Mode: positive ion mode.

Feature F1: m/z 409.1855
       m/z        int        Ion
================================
  107.0859         69   C8H11+
  109.0653         70   C7H9O+
  119.0858         68   C9H11+
  145.1010         72  C11H13+
  157.1012         64  C12H13+
  159.0805         64 C11H11O+
  161.0963         62 C11H13O+
  173.0963         67 C12H13O+
  211.1122         63 C15H15O+
  215.1069         75 C14H15O2+
  225.1274         63 C16H17O+
  229.1225         87 C15H17O2+
  243.1387         69 C16H19O2+
  257.1165         73
  271.1334         89 C17H19O3+
  285.1489         70 C18H21O3+
  299.1282         71 C18H19O4+
  313.1439        100 C19H21O4+ (C2H8O4 lost)
  317.1391         66 C18H21O5+ (C3H8O3 lost)
  331.1546        100 C19H23O5+ (C2H6O3 lost)
  359.1492         89 C20H23O6+ (CH6O2 lost)
  409.1821         84 C21H29O8+ precursor
Annotation?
Ion formula C21H29O8+; adduct and structure open. Estimated probability 1.00. Elutes at 7.3 min.

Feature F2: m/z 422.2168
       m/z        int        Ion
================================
   93.0703         38    C7H9+
   95.0494         34   C6H7O+
  105.0702         36    C8H9+
  107.0857         34   C8H11+
  109.0649         40   C7H9O+
  119.0858         40   C9H11+
  133.1011         33  C10H13+
  137.0596         54  C8H9O2+
  155.0707         34 C8H11O3+
  267.1590         32 C15H23O4+
  327.1598         50 C20H23O4+ (C2H9NO3 lost)
  341.1758         50 C21H25O4+ (CH7NO3 lost)
  345.1704         36 C20H25O5+ (C2H7NO2 lost)
  355.1558         32 C21H23O5+ (CH9NO2 lost)
  359.1496        100 C20H23O6+ (C2H9NO lost)
  359.1869         38 C21H27O5+ (CH5NO2 lost)
  369.1706         35 C22H25O5+ (2 H2O + NH3 lost)
  373.1670         36 C21H25O6+ (CH7NO lost)
  387.1416         42
  387.1815         94 C22H27O6+ (H2O + NH3 lost)
  405.1437         36
  405.1951         83
Which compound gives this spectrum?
Ion formula C22H32NO7+; adduct and structure open. Estimated probability 0.98. Elutes at 7.3 min.

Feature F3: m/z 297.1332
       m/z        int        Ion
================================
  105.0703         12    C8H9+
  107.0859         10   C8H11+
  119.0858         11   C9H11+
  131.0857         41  C10H11+
  133.1013         16  C10H13+
  149.0961         13 C10H13O+
  159.0805         47 C11H11O+
  161.0960         15 C11H13O+
  163.0753         19 C10H11O2+
  163.1118         10 C11H15O+
  177.0910         66 C11H13O2+
  187.0753         36 C12H11O2+
  191.1066         57 C12H15O2+
  205.0859         76 C12H13O3+ (C3H8O3 lost)
  205.1208         10
  209.1169         21 C12H17O3+ (C3H4O3 lost)
  219.1017         31 C13H15O3+ (C2H6O3 lost)
  219.1366         11
  233.0807         11 C13H13O4+ (C2H8O2 lost)
  235.1332         10 C14H19O3+ (CH2O3 lost)
  237.1119        100 C13H17O4+ (C2H4O2 lost)
  265.1068         49
What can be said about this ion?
Ion C15H21O6+, likely [M+H]+ of C15H20O6; structure open. Estimated probability 0.95. Elutes at 7.3 min.

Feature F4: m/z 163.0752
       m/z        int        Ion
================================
   95.0496          5 C6H7O+ (C4H4O lost)
  105.0339        100 C7H5O+ (C3H6O lost)
  107.0858          2
  135.0805          2
  145.1012          3
  163.0753         27 C10H11O2+ precursor
Annotation?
Ion formula C10H11O2+; adduct and structure open. Estimated probability 1.00. Elutes at 7.3 min.

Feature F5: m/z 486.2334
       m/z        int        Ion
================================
   95.0496         45   C6H7O+
  107.0857         46   C8H11+
  109.0652         48   C7H9O+
  135.0804         47  C9H11O+
  257.1174         48 C16H17O3+
  271.1334         45
  299.1278         45
  313.1437         54
  317.1389         52
  327.1228         45
  331.1547         53
  341.1389         59 C20H21O5+
  345.1336         46
  359.1494         74 C20H23O6+
  373.1653         73 C21H25O6+
  377.1637         45
  391.1292         50
  391.1805         67
  401.1572         50
  419.1715        100 C22H27O8+ (CH9NO2 lost)
  437.1870         83
  451.1997         78
Annotation?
Ion C23H36NO10+, likely [M+NH4]+ of C23H32O10; structure open. Estimated probability 0.92. Elutes at 7.3 min.

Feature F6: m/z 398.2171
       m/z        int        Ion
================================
  215.1070         45 C14H15O2+
  243.1017         43
  257.1540         43 C17H21O2+
  275.1280         43
  285.1488         52 C18H21O3+
  289.1075         48
  303.1231         71 C17H19O5+ (C3H13NO2 lost)
  303.1594         81 C18H23O4+ (C2H9NO3 lost)
  317.1752         60 C19H25O4+ (CH7NO3 lost)
  321.1335         49 C17H21O6+ (C3H11NO lost)
  321.1705         43 C18H25O5+ (C2H7NO2 lost)
  331.1172         53
  331.1545         73 C19H23O5+ (CH9NO2 lost)
  335.1485         42
  335.1858         60 C19H27O5+ (CH5NO2 lost)
  345.1702         62 C20H25O5+ (2 H2O + NH3 lost)
  349.1278         81
  349.1656         60 C19H25O6+ (CH7NO lost)
  363.1429         57
  363.1808        100 C20H27O6+ (H2O + NH3 lost)
  381.1534         59
  381.1916         59 C20H29O7+ (NH3 lost)
What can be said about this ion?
Ion C20H32NO7+, likely [M+NH4]+ of C20H28O7; structure open. Estimated probability 0.98. Elutes at 7.4 min.

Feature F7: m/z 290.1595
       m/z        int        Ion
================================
   93.0703          7    C7H9+
  107.0495          3
  121.0650         22   C8H9O+
  139.0753          3
  149.0597         20  C9H9O2+
  153.0910          5 C9H13O2+
  163.0753         10 C10H11O2+
  167.0703          6
  177.0546          5 C10H9O3+
  181.0859         82 C10H13O3+
  195.0653          2
  209.0808        100 C11H13O4+ (C2H11NO2 lost)
  213.1119          6 C11H17O4+ (C2H7NO2 lost)
  223.1327          3
  227.0905          4
  241.1070         13 C12H17O5+ (CH7NO lost)
  258.0758          3
  259.1175          3
  273.1333          6 C13H21O6+ (NH3 lost)
Annotation?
Ion C13H24NO6+, likely [M+NH4]+ of C13H20O6; structure open. Estimated probability 0.99. Elutes at 7.4 min.
Possible structures for C13H20O6 [M+NH4]+ (probability): trimethyl hept-4-ene-1,1,7-tricarboxylate, COC(=O)CCC=CCCC(C(=O)OC)C(=O)OC, p=0.11; C=C(C(=O)OC)C(CCCCC(=O)OC)C(=O)OC (in silico), p=0.03; none of these, p=0.86

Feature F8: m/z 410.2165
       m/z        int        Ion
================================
  227.1072         29
  255.1380         30
  269.1534         33
  283.1341         27 C18H19O3+
  287.1289         31
  297.1499         47 C19H21O3+
  301.1446         28 C18H21O4+
  315.1236         40 C18H19O5+ (C3H13NO2 lost)
  315.1605         74 C19H23O4+ (C2H9NO3 lost)
  329.1761         45 C20H25O4+ (CH7NO3 lost)
  333.1341         32 C18H21O6+ (C3H11NO lost)
  333.1712         32 C19H25O5+ (C2H7NO2 lost)
  343.1557         58 C20H23O5+ (CH9NO2 lost)
  347.1493         35 C19H23O6+ (C2H9NO lost)
  347.1868         42 C20H27O5+ (CH5NO2 lost)
  357.1707         41 C21H25O5+ (2 H2O + NH3 lost)
  361.1284         39
  361.1664         55 C20H25O6+ (CH7NO lost)
  375.1429         39
  375.1819        100 C21H27O6+ (H2O + NH3 lost)
  393.1538         48
  393.1926         71 C21H29O7+ (NH3 lost)
What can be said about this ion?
Ion C21H32NO7+, likely [M+NH4]+ of C21H28O7; structure open. Estimated probability 0.97. Elutes at 7.4 min.

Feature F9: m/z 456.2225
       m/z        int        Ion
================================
   95.0496         44   C6H7O+
  255.1384         43
  259.1319         44
  283.1331         62
  287.1279         49
  301.1076         45
  301.1435         71
  311.1279         50 C19H19O4+
  315.1228         46
  315.1591         45 C19H23O4+
  329.1386         74 C19H21O5+
  343.1536         67
  347.1494         48 C19H23O6+
  357.1328         44
  361.1647         82 C20H25O6+ (C2H9NO3 lost)
  375.1435         51 C20H23O7+ (C2H11NO2 lost)
  379.1780         54
  389.1600        100 C21H25O7+ (CH9NO2 lost)
  403.1712         50
  407.1733         95
  421.1861         80 C22H29O8+ (H2O + NH3 lost)
  439.2023         43
Annotation?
Ion C22H34NO9+, likely [M+NH4]+ of C22H30O9; structure open. Estimated probability 0.96. Elutes at 7.4 min.

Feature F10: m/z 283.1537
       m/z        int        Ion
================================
  107.0858          4
  109.0651          4   C7H9O+
  109.1015          6   C8H13+
  145.1012          5  C11H13+
  149.0961          4
  151.1118         21 C10H15O+
  163.0754          5 C10H11O2+
  163.1118          4 C11H15O+
  177.0909          4 C11H13O2+
  179.1066         61 C11H15O2+
  191.0703          5
  191.1066          7 C12H15O2+ (C3H8O3 lost)
  205.1223          8 C13H17O2+ (C2H6O3 lost)
  209.0807          6 C11H13O4+ (C4H10O lost)
  219.1015          4 C13H15O3+ (C2H8O2 lost)
  223.0963          5 C12H15O4+ (C3H8O lost)
  223.1327        100 C13H19O3+ (C2H4O2 lost)
  227.0912          4 C11H15O5+ (C4H8 lost)
  233.1170          4 C14H17O3+ (CH6O2 lost)
  251.1271          6
  265.1430          8
  283.1534         12 C15H23O5+ precursor
Identity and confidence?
Ion C15H23O5+, likely [M+H]+ of C15H22O5; structure open. Estimated probability 0.95. Elutes at 7.4 min.

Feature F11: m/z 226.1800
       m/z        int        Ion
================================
   81.0705          1
   83.0860          2
   95.0860          2   C7H11+
  110.0968          5  C7H12N+
  137.1324          1
  138.0912          4 C8H12NO+ (C5H12O lost)
  165.1266          1
  180.1746         14 C12H22N+ (CH2O2 lost)
  198.1853          3 C12H24NO+ (CO lost)
  208.1696         50 C13H22NO+ (H2O lost)
  226.1800        100 C13H24NO2+ precursor
Which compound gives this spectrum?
Ion C13H24NO2+, likely [M+H]+ of C13H23NO2; structure open. Estimated probability 0.87. Elutes at 7.5 min.

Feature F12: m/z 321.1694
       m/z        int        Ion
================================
   93.0705         41    C7H9+
   95.0496         39   C6H7O+
  109.0651         39   C7H9O+
  119.0857         43   C9H11+
  139.0753         62 C8H11O2+
  145.1011         40  C11H13+
  159.0806         36 C11H11O+
  173.0961         40 C12H13O+
  187.1116         39 C13H15O+
  201.0912         39 C13H13O2+
  201.1271         40 C14H17O+
  215.1070         51 C14H15O2+
  229.1224         38 C15H17O2+ (C3H8O3 lost)
  243.1017         39 C15H15O3+ (C3H10O2 lost)
  243.1376         60
  257.1537         46 C17H21O2+ (CH2O2 + H2O lost)
  261.1123         41 C15H17O4+ (C3H8O lost)
  261.1488         46 C16H21O3+ (C2H4O2 lost)
  275.1640         48 C17H23O3+ (CH2O2 lost)
  289.1443         54 C17H21O4+ (CH4O lost)
  303.1592         73 C18H23O4+ (H2O lost)
  321.1696        100 C18H25O5+ precursor
Annotation?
Ion formula C18H25O5+; adduct and structure open. Estimated probability 0.99. Elutes at 7.5 min.

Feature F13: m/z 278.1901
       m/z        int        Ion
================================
   84.0813          7  C5H10N+
   91.0547         32 C7H7+ benzyl/tropylium
  105.0702         27    C8H9+
  117.0701         25    C9H9+
  129.0699          3   C10H9+
  141.0698          1   C11H9+
  155.0854          8  C12H11+
  178.0776          3
  179.0855          4 C14H11+ (C6H13N lost)
  191.0854         14 C15H11+ (C5H13N lost)
  193.1009          1 C15H13+ (C5H11N lost)
  203.0854          1
  204.0932          2
  205.1011          7 C16H13+ (C4H11N lost)
  207.1166          1 C16H15+ (C4H9N lost)
  218.1089          8 C17H14+•
  233.1324         45 C18H17+ (C2H7N lost)
  278.1901        100 C20H24N+ precursor
What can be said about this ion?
C20H23N, seen as [M+H]+. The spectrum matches Amitriptyline, CN(C)CCC=C1c2ccccc2CCc2ccccc21 (MSI level 2). Belongs to Dibenzocycloheptenes. Elutes at 7.5 min.

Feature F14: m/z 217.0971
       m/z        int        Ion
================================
  157.0760         11 C10H9N2+ (C2H4O2 lost)
  159.0916         10 C10H11N2+ (C2H2O2 lost)
  175.0865         85 C10H11N2O+ (C2H2O lost)
  203.0814         19 C11H11N2O2+ (CH2 lost)
  217.0971        100 C12H13N2O2+ precursor
Identity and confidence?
Ion C12H13N2O2+, likely [M+H]+ of C12H12N2O2; structure open. Class: Diazanaphthalenes. Estimated probability 0.99. Elutes at 7.5 min.

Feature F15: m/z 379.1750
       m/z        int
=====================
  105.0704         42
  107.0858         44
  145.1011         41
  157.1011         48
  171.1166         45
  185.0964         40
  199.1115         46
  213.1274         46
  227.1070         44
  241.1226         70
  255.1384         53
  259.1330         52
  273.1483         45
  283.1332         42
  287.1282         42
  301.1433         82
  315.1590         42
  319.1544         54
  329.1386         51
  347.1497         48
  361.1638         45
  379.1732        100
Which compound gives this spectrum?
Unknown. Elutes at 7.6 min.

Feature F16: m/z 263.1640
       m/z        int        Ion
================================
  105.0703         13    C8H9+
  107.0859         12   C8H11+
  119.0858         18   C9H11+
  131.0856         12  C10H11+
  133.1013         17  C10H13+
  143.0856         14  C11H11+
  147.0806         19 C10H11O+
  157.1013         21  C12H13+
  159.0805         16 C11H11O+
  159.1168         13  C12H15+
  161.0961         23 C11H13O+
  175.1117         15 C12H15O+ (C4H8O2 lost)
  189.0911         21 C12H13O2+ (C4H10O lost)
  189.1272         12 C13H17O+ (C3H6O2 lost)
  203.0702         14
  203.1067         35 C13H15O2+ (C3H8O lost)
  203.1429         14 C14H19O+ (C2H4O2 lost)
  217.1224         16 C14H17O2+ (C2H6O lost)
  231.1003         12
  245.1166         18
  245.1537         19 C16H21O2+ (H2O lost)
  263.1646        100 C16H23O3+ precursor
Which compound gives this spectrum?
Ion formula C16H23O3+; adduct and structure open. Estimated probability 1.00. Elutes at 7.6 min.

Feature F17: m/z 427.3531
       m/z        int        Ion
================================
   81.0705         12    C6H9+
   83.0861          7   C6H11+
   86.0606         97  C4H8NO+
   86.0970          3
   87.0446         74  C4H7O2+
   95.0860         14   C7H11+
   97.1016          5   C7H13+
   98.0605          9  C5H8NO+
  104.0710          5 C4H10NO2+
  105.0702          3
  109.0652          3
  109.1015          9   C8H13+
  119.0857          3
  123.1169          4
  238.2527          8 C16H32N+
  306.2789          9 C20H36NO+
  317.1387          4
  324.2895        100 C20H38NO2+
  342.3000         21 C20H40NO3+ (C4H7NO lost)
  392.1755          3
  409.3429          9 C24H45N2O3+ (H2O lost)
  427.3505          5 C24H47N2O4+ precursor
Best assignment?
Ion C24H47N2O4+, likely [M+H]+ of C24H46N2O4; structure open. Estimated probability 0.84. Elutes at 7.6 min.

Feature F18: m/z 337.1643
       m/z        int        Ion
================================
   97.0289         32  C5H5O2+
  107.0860         27   C8H11+
  145.1011         26  C11H13+
  151.0753         51 C9H11O2+
  157.1013         31  C12H13+
  171.1169         30  C13H15+
  175.1116         29 C12H15O+
  185.0959         27 C13H13O+
  189.0910         29 C12H13O2+
  189.1272         30 C13H17O+
  199.1119         30 C14H15O+
  203.1066         29 C13H15O2+
  217.1223         46 C14H17O2+
  231.1375         34
  235.1327        100 C14H19O3+
  245.1174         30 C15H17O3+ (C3H8O3 lost)
  259.1329         47 C16H19O3+ (C2H6O3 lost)
  277.1439         27 C16H21O4+ (C2H4O2 lost)
  287.1283         26 C17H19O4+ (CH6O2 lost)
  305.1388         33 C17H21O5+ (CH4O lost)
  319.1543         32 C18H23O5+ (H2O lost)
  337.1637         43 C18H25O6+ precursor
Best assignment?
Ion formula C18H25O6+; adduct and structure open. Estimated probability 1.00. Elutes at 7.7 min.

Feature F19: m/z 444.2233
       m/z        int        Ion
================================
  229.1226         54 C15H17O2+
  257.1166         53
  271.1328         57
  275.1278         49
  285.1123         52
  299.1274         80
  303.1224         49
  317.1383         85 C18H21O5+
  331.1539         53 C19H23O5+
  335.1485         63
  345.1330         59 C19H21O6+ (C2H13NO3 lost)
  349.1270         50
  349.1647         69 C19H25O6+ (C2H9NO3 lost)
  359.1485         48
  363.1435         73 C19H23O7+ (C2H11NO2 lost)
  367.1771         50 C19H27O7+ (C2H7NO2 lost)
  377.1597         93 C20H25O7+ (CH9NO2 lost)
  395.1300         48
  395.1704        100 C20H27O8+ (CH7NO lost)
  408.2313         86
  409.1873         68 C21H29O8+ (H2O + NH3 lost)
  426.3013         53
Best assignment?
Ion C21H34NO9+, likely [M+NH4]+ of C21H30O9; structure open. Estimated probability 0.94. Elutes at 7.7 min.

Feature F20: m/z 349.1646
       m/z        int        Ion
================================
  107.0859         31   C8H11+
  119.0857         37   C9H11+
  133.1015         30  C10H13+
  157.1012         34  C12H13+
  159.1170         33  C12H15+
  171.1169         32  C13H15+
  173.0963         30 C12H13O+
  183.1163         32
  187.1118         32 C13H15O+
  197.1324         31  C15H17+
  211.1124         34 C15H15O+
  215.1060         31
  225.1270         32
  229.1219         43
  243.1378         45 C16H19O2+
  257.1169         33
  271.1331         51 C17H19O3+ (C2H6O3 lost)
  289.1434         42 C17H21O4+ (C2H4O2 lost)
  317.1386         36 C18H21O5+ (CH4O lost)
  331.1539         41 C19H23O5+ (H2O lost)
  331.1907         43
  349.1641        100 C19H25O6+ precursor
Annotation?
Ion formula C19H25O6+; adduct and structure open. Estimated probability 1.00. Elutes at 7.7 min.

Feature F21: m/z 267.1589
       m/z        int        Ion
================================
   83.0497          7   C5H7O+
   93.0703         13    C7H9+
   95.0860         12   C7H11+
   97.0652         30   C6H9O+
  111.0807          9  C7H11O+
  123.0806         12  C8H11O+
  129.0910         11
  133.1013          8  C10H13+
  139.0753         10 C8H11O2+
  151.0753         14 C9H11O2+
  151.1117         17 C10H15O+
  165.0909         33 C10H13O2+
  175.1116         12 C12H15O+ (C3H8O3 lost)
  189.1273         22 C13H17O+ (C2H6O3 lost)
  193.1223         36 C12H17O2+ (C3H6O2 lost)
  199.1116          9
  207.1017          8 C12H15O3+ (C3H8O lost)
  207.1378        100 C13H19O2+ (C2H4O2 lost)
  217.1222         56 C14H17O2+ (CH6O2 lost)
  235.1327         99 C14H19O3+ (CH4O lost)
  249.1482          9
  267.1589         96 C15H23O4+ precursor
What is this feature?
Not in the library, but it fragments like Methyl jasmonate (CCC=CCC1C(=O)CCC1CC(=O)OC) offset by +42.0106 = +C2H2O. (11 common, 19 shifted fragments) So [M+H]+ of C15H22O4. Suggests an acetyl group added. The scaffold is a hypothesis. Elutes at 7.8 min.

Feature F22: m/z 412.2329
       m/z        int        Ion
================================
  145.0860        100 C7H13O3+
  181.1224         38 C11H17O2+
  229.1227         37
  257.1173         43
  271.1329         33
  285.1120         43
  299.1280         34 C18H19O4+
  299.1641         51 C19H23O3+
  303.1228         43
  303.1591         34 C18H23O4+
  317.1382         67 C18H21O5+ (C3H13NO2 lost)
  317.1746         41 C19H25O4+ (C2H9NO3 lost)
  327.1592         36 C20H23O4+ (CH11NO3 lost)
  335.1484         45
  345.1327         45
  345.1700         71 C20H25O5+ (CH9NO2 lost)
  349.1642         43
  363.1434         82
  363.1811         33 C20H27O6+ (CH7NO lost)
  377.1582         57
  377.1965         50 C21H29O6+ (H2O + NH3 lost)
  395.1668         51
What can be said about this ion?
Ion C21H34NO7+, likely [M+NH4]+ of C21H30O7; structure open. Estimated probability 0.96. Elutes at 7.8 min.

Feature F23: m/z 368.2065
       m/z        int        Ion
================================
  127.0755         25 C7H11O2+
  145.0860         40 C7H13O3+
  219.0653         47
  227.1429         28 C16H19O+
  231.1012         28
  231.1373         26
  245.1535         33 C16H21O2+
  255.1382         30 C17H19O2+
  273.1129         25 C16H17O4+ (C3H13NO2 lost)
  273.1487         60 C17H21O3+ (C2H9NO3 lost)
  287.1642         45 C18H23O3+ (CH7NO3 lost)
  291.1227         27 C16H19O5+ (C3H11NO lost)
  291.1592         33 C17H23O4+ (C2H7NO2 lost)
  301.1436         47 C18H21O4+ (CH9NO2 lost)
  305.1384         28 C17H21O5+ (C2H9NO lost)
  305.1750         50 C18H25O4+ (CH5NO2 lost)
  315.1591         37 C19H23O4+ (2 H2O + NH3 lost)
  319.1178         33
  319.1545         65 C18H23O5+ (CH7NO lost)
  333.1697        100 C19H25O5+ (H2O + NH3 lost)
  351.1426         38
  351.1804         87 C19H27O6+ (NH3 lost)
Best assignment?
Ion C19H30NO6+, likely [M+NH4]+ of C19H26O6; structure open. Estimated probability 0.97. Elutes at 7.8 min.

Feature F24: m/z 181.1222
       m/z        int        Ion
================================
   79.0548          2    C6H7+
   81.0704          2    C6H9+
   91.0545          1 C7H7+ (C4H10O2 lost)
   93.0703          5 C7H9+ (C4H8O2 lost)
   95.0859          6 C7H11+ (C4H6O2 lost)
   97.0653          1 C6H9O+ (C5H8O lost)
  105.0701          1 C8H9+ (C3H8O2 lost)
  107.0858         12 C8H11+ (C3H6O2 lost)
  109.1014          1 C8H13+ (C3H4O2 lost)
  111.0807          1
  119.0857          1 C9H11+ (C2H6O2 lost)
  121.0650          2 C8H9O+ (C3H8O lost)
  121.1013          8 C9H13+ (C2H4O2 lost)
  123.0806          2 C8H11O+ (C3H6O lost)
  125.0598          2 C7H9O2+ (C4H8 lost)
  135.1168         24 C10H15+ (CH2O2 lost)
  137.1324          1 C10H17+ (CO2 lost)
  139.0753          5 C8H11O2+ (C3H6 lost)
  145.1011          6 C11H13+ (2 H2O lost)
  153.1273          2 C10H17O+ (CO lost)
  163.1116         20 C11H15O+ (H2O lost)
  181.1222        100 C11H17O2+ precursor
Identity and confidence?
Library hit: Dihydroactinidiolide; C11H16O2; [M+H]+; CC1(C)CCCC2(C)OC(=O)C=C12. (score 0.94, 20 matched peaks) Possibly an in-source product of F22. Elutes at 7.8 min.

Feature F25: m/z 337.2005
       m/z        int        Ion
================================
   97.0288         32  C5H5O2+
  107.0858          7   C8H11+
  123.0805          8  C8H11O+
  151.0753         40 C9H11O2+
  157.1011          8  C12H13+
  161.0960          9 C11H13O+
  171.1168          9  C13H15+
  175.1116         11 C12H15O+
  189.1274         14 C13H17O+
  207.1378         18 C13H19O2+
  213.1274          8
  217.1223         11 C14H17O2+
  231.1374          8
  235.1327        100 C14H19O3+
  245.1169          9
  259.1328         10 C16H19O3+ (C3H10O2 lost)
  277.1433          7 C16H21O4+ (C3H8O lost)
  305.1383          8
  305.1744         11
  319.1532          8
  319.1902          7 C19H27O4+ (H2O lost)
  337.2004         96 C19H29O5+ precursor
Identity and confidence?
Ion formula C19H29O5+; adduct and structure open. Estimated probability 0.99. Elutes at 7.8 min.

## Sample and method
Source given for the study: environmental samples
Instrument: Q Exactive
Study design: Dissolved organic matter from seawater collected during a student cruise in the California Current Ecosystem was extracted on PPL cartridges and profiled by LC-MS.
Extract: solid-phase extraction, PPL cartridge
Setting: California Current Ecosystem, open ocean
Material: seawater dissolved organic matter
Title: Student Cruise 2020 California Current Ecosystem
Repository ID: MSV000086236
